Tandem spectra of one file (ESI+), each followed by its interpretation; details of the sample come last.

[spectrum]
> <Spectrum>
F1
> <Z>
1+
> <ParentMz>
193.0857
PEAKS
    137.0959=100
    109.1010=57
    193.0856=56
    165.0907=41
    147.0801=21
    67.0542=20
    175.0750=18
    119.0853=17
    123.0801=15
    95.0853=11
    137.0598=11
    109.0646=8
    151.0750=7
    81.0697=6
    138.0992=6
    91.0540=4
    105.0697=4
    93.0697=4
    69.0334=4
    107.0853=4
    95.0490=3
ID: Ion formula C11H13O3+; adduct and structure open. Elutes at 233 s.
Peak formulas, by exact mass: 67.0542 C5H7+; 81.0697 C6H9+; 91.0540 C7H7+; 95.0853 C7H11+ loss of C4H2O3; 105.0697 C8H9+ loss of C3H4O3; 109.0646 C7H9O+ loss of C4H4O2; 109.1010 C8H13+ loss of C3O3; 119.0853 C9H11+ loss of C2H2O3; 123.0801 C8H11O+ loss of C3H2O2; 137.0598 C8H9O2+ loss of C3H4O; 137.0959 C9H13O+ loss of C2O2; 147.0801 C10H11O+ loss of CH2O2; 151.0750 C9H11O2+ loss of C2H2O; 165.0907 C10H13O2+ loss of CO; 175.0750 C11H11O2+ loss of H2O; 193.0856 C11H13O3+ precursor

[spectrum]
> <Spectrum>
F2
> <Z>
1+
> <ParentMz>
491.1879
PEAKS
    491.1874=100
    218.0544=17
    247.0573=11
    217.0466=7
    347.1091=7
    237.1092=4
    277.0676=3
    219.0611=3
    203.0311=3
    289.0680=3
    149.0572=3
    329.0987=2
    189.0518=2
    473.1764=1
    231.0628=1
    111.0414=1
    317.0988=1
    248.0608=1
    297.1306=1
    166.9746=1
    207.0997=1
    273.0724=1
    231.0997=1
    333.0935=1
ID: C23H32NaO10+; most likely C23H32O10 as [M+Na]+. No structure assigned. Elutes at 228 s.
Ranked candidates for C23H32O10 [M+Na]+: 0.11 COc1cc(=O)oc(C=CC(O)C(O)C2OC2C2(C)OC3(C)C(C)OC(C)(C3O)C2O)c1C (in silico); 0.89 something else
Peak formulas, by exact mass: 111.0414 C4H8NaO2+; 149.0572 C7H10NaO2+; 189.0518 C9H10NaO3+; 203.0311 C9H8NaO4+; 217.0466 C10H10NaO4+; 218.0544 C10H11NaO4+•; 231.0628 C11H12NaO4+; 237.1092 C11H18NaO4+; 247.0573 C11H12NaO5+; 277.0676 C12H14NaO6+; 289.0680 C13H14NaO6+; 297.1306 C13H22NaO6+; 317.0988 C15H18NaO6+; 329.0987 C16H18NaO6+; 347.1091 C16H20NaO7+; 473.1764 C23H30NaO9+ loss of H2O; 491.1874 C23H32NaO10+ precursor

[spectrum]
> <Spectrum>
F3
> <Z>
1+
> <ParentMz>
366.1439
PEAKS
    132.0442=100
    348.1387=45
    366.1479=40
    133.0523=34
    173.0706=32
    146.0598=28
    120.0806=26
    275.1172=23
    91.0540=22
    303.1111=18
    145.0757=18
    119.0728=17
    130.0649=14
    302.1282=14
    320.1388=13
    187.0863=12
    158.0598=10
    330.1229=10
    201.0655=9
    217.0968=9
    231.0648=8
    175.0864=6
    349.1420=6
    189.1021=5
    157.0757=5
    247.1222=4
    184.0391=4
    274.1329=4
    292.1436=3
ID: C20H20N3O4+; most likely C20H19N3O4 as [M+H]+. No structure assigned. Class: Carboxylic acids and derivatives. Elutes at 228 s.
Ranked candidates for C20H19N3O4 [M+H]+: 0.29 Raistrickindole A, O=C1C(Cc2ccccc2)N=C(O)C2CC3(O)c4ccccc4NC3ON12; 0.09 2R, 3R-dioxeto-Cyclo-(L-Trp-Phe), O=C1NC(CC23OOC2Nc2ccccc23)C(=O)NC1Cc1ccccc1; 0.62 something else
Peak formulas, by exact mass: 91.0540 C7H7+; 119.0728 C8H9N+•; 120.0806 C8H10N+; 130.0649 C9H8N+; 132.0442 C8H6NO+; 133.0523 C8H7NO+•; 145.0757 C9H9N2+; 146.0598 C9H8NO+; 157.0757 C10H9N2+; 158.0598 C10H8NO+; 173.0706 C10H9N2O+; 175.0864 C10H11N2O+; 184.0391 C11H6NO2+; 187.0863 C11H11N2O+; 189.1021 C11H13N2O+; 201.0655 C11H9N2O2+; 217.0968 C12H13N2O2+; 231.0648 C13H11O4+; 247.1222 C17H15N2+; 274.1329 C18H16N3+ loss of C2H4O4; 275.1172 C18H15N2O+ loss of C2H5NO3; 302.1282 C19H16N3O+ loss of CH2O2 + H2O; 303.1111 C19H15N2O2+ loss of CH5NO2; 320.1388 C19H18N3O2+ loss of CH2O2; 330.1229 C20H16N3O2+ loss of 2 H2O; 366.1479 C20H20N3O4+ precursor

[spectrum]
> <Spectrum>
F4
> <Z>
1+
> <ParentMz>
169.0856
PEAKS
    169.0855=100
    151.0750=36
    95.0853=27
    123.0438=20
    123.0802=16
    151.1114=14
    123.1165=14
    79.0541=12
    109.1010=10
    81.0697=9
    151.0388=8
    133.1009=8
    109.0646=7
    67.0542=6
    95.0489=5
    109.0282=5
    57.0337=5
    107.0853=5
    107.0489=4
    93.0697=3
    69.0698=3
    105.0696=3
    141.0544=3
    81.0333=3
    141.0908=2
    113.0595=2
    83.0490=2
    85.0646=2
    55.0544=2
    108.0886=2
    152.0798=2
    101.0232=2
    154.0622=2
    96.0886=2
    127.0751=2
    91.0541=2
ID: Ion formula C9H13O3+; adduct and structure open. Elutes at 229 s.
Peak formulas, by exact mass: 55.0544 C4H7+; 57.0337 C3H5O+; 67.0542 C5H7+; 69.0698 C5H9+; 79.0541 C6H7+ loss of C3H6O3; 81.0333 C5H5O+ loss of C4H8O2; 81.0697 C6H9+ loss of C3H4O3; 83.0490 C5H7O+ loss of C4H6O2; 85.0646 C5H9O+ loss of C4H4O2; 91.0541 C7H7+ loss of C2H6O3; 93.0697 C7H9+ loss of C2H4O3; 95.0489 C6H7O+ loss of C3H6O2; 95.0853 C7H11+ loss of C2H2O3; 101.0232 C4H5O3+ loss of C5H8; 105.0696 C8H9+ loss of CH2O2 + H2O; 107.0489 C7H7O+ loss of C2H6O2; 107.0853 C8H11+ loss of CH2O3; 109.0282 C6H5O2+ loss of C3H8O; 109.0646 C7H9O+ loss of C2H4O2; 113.0595 C6H9O2+ loss of C3H4O; 123.0438 C7H7O2+ loss of C2H6O; 123.0802 C8H11O+ loss of CH2O2; 127.0751 C7H11O2+ loss of C2H2O; 141.0544 C7H9O3+ loss of C2H4; 141.0908 C8H13O2+ loss of CO; 151.0750 C9H11O2+ loss of H2O; 169.0855 C9H13O3+ precursor

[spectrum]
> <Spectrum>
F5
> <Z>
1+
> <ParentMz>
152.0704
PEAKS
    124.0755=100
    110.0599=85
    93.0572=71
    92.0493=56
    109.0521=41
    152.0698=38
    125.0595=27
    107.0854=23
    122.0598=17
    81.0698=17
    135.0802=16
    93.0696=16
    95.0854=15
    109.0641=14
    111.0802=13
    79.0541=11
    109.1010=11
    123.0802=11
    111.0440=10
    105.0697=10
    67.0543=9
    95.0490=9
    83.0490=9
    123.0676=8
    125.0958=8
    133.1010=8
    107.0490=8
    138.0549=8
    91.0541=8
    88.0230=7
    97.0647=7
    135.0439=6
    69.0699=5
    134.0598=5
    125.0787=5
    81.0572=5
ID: Ion formula C8H10NO2+; adduct and structure open. Elutes at 228 s.
Peak formulas, by exact mass: 67.0543 C5H7+ loss of C3H3NO2; 69.0699 C5H9+ loss of C3HNO2; 79.0541 C6H7+ loss of C2H3NO2; 81.0698 C6H9+ loss of C2HNO2; 83.0490 C5H7O+ loss of C3H3NO; 91.0541 C7H7+ loss of CH3NO2; 92.0493 C6H6N+ loss of C2H4O2; 93.0572 C6H7N+•; 93.0696 C7H9+ loss of CHNO2; 95.0490 C6H7O+ loss of C2H3NO; 97.0647 C6H9O+ loss of C2HNO; 107.0490 C7H7O+ loss of CH3NO; 109.0521 C6H7NO+•; 109.0641 C7H9O+ loss of HNCO; 110.0599 C6H8NO+ loss of C2H2O; 111.0440 C6H7O2+ loss of C2H3N; 122.0598 C7H8NO+ loss of CH2O; 124.0755 C7H10NO+ loss of CO; 125.0595 C7H9O2+ loss of HCN; 134.0598 C8H8NO+ loss of H2O; 135.0439 C8H7O2+ loss of NH3; 138.0549 C7H8NO2+ loss of CH2; 152.0698 C8H10NO2+ precursor

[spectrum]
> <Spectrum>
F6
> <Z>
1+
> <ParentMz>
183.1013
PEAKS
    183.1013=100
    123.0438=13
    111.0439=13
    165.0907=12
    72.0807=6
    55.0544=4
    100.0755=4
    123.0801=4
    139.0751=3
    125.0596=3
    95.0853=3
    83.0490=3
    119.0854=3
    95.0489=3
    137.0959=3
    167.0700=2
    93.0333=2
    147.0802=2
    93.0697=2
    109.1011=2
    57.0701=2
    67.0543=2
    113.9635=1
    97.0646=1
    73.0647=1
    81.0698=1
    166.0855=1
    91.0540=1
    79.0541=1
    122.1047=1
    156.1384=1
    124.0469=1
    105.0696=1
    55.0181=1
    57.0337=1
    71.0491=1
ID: Ion formula C10H15O3+; adduct and structure open. Elutes at 230 s.
Peak formulas, by exact mass: 55.0181 C3H3O+; 55.0544 C4H7+; 57.0337 C3H5O+; 57.0701 C4H9+; 67.0543 C5H7+; 73.0647 C4H9O+; 79.0541 C6H7+; 81.0698 C6H9+; 83.0490 C5H7O+; 91.0540 C7H7+ loss of C3H8O3; 93.0333 C6H5O+ loss of C4H10O2; 93.0697 C7H9+ loss of C3H6O3; 95.0489 C6H7O+ loss of C4H8O2; 95.0853 C7H11+ loss of C3H4O3; 97.0646 C6H9O+ loss of C4H6O2; 105.0696 C8H9+ loss of C2H6O3; 109.1011 C8H13+ loss of C2H2O3; 111.0439 C6H7O2+ loss of C4H8O; 119.0854 C9H11+ loss of CH2O2 + H2O; 123.0438 C7H7O2+ loss of C3H8O; 123.0801 C8H11O+ loss of C2H4O2; 125.0596 C7H9O2+ loss of C3H6O; 137.0959 C9H13O+ loss of CH2O2; 139.0751 C8H11O2+ loss of C2H4O; 147.0802 C10H11O+ loss of 2 H2O; 165.0907 C10H13O2+ loss of H2O; 167.0700 C9H11O3+ loss of CH4; 183.1013 C10H15O3+ precursor

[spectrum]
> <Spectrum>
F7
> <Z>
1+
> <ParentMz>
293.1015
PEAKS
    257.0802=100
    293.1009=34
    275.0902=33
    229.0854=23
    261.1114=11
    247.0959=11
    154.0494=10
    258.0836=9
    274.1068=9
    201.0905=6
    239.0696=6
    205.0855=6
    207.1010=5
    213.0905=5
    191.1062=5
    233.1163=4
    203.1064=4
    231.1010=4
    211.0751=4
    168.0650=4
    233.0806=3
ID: Formula C15H16O6, ion [M+H]+. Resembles Altenuene (OC1C=C2c3cc(OC)cc(O)c3C(=O)OC2(C)CC1O) but not peak for peak; possibly an isomer. (Organoheterocyclic compounds > Benzopyrans). Elutes at 233 s.
Peak formulas, by exact mass: 191.1062 C12H15O2+; 201.0905 C13H13O2+ loss of C2H4O4; 203.1064 C13H15O2+ loss of C2H2O4; 211.0751 C14H11O2+ loss of CH6O4; 213.0905 C14H13O2+ loss of CH4O4; 229.0854 C14H13O3+ loss of CH2O2 + H2O; 231.1010 C14H15O3+ loss of CH2O3; 239.0696 C15H11O3+ loss of 3 H2O; 247.0959 C14H15O4+ loss of CH2O2; 257.0802 C15H13O4+ loss of 2 H2O; 275.0902 C15H15O5+ loss of H2O; 293.1009 C15H17O6+ precursor

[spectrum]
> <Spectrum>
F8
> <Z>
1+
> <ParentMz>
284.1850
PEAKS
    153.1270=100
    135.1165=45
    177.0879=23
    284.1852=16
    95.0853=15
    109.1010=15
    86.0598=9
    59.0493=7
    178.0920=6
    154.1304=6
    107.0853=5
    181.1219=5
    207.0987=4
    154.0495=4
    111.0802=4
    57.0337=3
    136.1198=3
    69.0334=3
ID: Ion formula C15H26NO4+; adduct and structure open. Elutes at 231 s.
Peak formulas, by exact mass: 59.0493 C3H7O+; 95.0853 C7H11+; 107.0853 C8H11+; 109.1010 C8H13+; 135.1165 C10H15+; 153.1270 C10H17O+; 181.1219 C11H17O2+; 284.1852 C15H26NO4+ precursor

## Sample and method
Source given for the study: Alternaria
MS platform: Q Exactive
Preparation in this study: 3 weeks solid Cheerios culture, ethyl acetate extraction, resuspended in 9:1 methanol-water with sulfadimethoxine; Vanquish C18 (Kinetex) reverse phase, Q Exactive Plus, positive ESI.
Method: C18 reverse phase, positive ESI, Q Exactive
Time: 3 weeks
Material: fungal culture extract
Extract: ethyl acetate
Project: Chemical and Genetic Fungal Diversity
Tags: LCMS, ALTERNARIA
